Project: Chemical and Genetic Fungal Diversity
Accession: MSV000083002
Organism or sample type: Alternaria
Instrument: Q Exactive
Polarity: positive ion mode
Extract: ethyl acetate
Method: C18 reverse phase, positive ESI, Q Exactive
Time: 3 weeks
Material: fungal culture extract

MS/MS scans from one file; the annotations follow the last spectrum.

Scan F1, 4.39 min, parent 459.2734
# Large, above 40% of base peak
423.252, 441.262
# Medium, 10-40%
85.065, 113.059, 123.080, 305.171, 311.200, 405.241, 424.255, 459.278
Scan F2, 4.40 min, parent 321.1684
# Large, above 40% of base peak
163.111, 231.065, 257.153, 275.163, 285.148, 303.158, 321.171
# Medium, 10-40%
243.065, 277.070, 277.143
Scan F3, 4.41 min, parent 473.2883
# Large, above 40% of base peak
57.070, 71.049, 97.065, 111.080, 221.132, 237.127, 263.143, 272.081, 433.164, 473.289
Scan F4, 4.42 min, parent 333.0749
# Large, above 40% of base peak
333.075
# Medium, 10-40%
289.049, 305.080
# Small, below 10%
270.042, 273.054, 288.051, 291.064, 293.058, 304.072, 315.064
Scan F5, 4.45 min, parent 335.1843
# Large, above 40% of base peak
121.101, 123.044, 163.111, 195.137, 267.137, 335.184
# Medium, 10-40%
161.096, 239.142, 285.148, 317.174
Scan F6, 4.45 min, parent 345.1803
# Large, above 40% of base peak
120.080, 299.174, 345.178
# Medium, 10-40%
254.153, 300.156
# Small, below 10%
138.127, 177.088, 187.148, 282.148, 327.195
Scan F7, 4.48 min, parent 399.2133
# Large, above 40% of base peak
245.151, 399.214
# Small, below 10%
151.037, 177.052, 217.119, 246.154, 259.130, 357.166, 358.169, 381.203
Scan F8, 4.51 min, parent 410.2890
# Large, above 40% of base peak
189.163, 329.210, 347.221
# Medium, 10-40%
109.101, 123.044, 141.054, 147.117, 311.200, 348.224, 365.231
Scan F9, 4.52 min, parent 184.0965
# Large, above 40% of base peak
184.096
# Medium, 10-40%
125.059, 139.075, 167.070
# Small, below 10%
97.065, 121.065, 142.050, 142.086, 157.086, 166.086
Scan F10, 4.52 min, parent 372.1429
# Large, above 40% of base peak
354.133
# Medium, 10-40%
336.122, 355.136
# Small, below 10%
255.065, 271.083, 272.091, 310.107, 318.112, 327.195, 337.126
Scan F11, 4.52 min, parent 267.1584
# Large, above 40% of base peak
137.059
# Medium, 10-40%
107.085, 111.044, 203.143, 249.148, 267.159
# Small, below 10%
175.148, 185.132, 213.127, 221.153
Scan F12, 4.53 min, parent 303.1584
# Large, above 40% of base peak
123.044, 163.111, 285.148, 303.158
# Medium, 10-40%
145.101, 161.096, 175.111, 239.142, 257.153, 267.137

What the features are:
F1 (459.2734): Composition C27H39O6+; not identified further. Likely class: Steroids and steroid derivatives.
F2 (321.1684): Likely formula C18H24O5 ([M+H]+, ion C18H25O5+).
F3 (473.2883): Ion formula probably C28H41O6+.
F4 (333.0749): Composition C20H13O5+; not identified further.
Possible structures for C20H12O5 [M+H]+ (probability): O=C1CCC(O)=c2c1c(O)cc1c3ccc(O)c4c3-c(ccc4=O)c21: 22%; 1,4,9-trihydroxy-1,2-dihydroperylene-3,10-dione, O=c1ccc2c3c(c4ccc(O)c5c(=O)ccc2c45)C(O)CC(O)=c13: 20%; Halenaquinone, CC12CCC(=O)c3coc(c31)C(=O)c1cc3c(cc12)C(=O)C=CC3=O: 7%; something else: 51%
F5 (335.1843): Composition C19H27O5+; not identified further.
F6 (345.1803): Composition C19H25N2O4+; not identified further. Likely class: Carboxylic acids and derivatives.
F7 (399.2133): Likely formula C22H32O5 ([M+Na]+, ion C22H32NaO5+).
F8 (410.2890): Likely formula C23H36O5 ([M+NH4]+, ion C23H40NO5+). Likely class: Prenol lipids.
F9 (184.0965): Composition C9H14NO3+; not identified further.
F10 (372.1429): Likely formula C20H21NO6 ([M+H]+, ion C20H22NO6+).
F11 (267.1584): Composition C15H23O4+; not identified further.
F12 (303.1584): Composition C18H23O4+; not identified further.
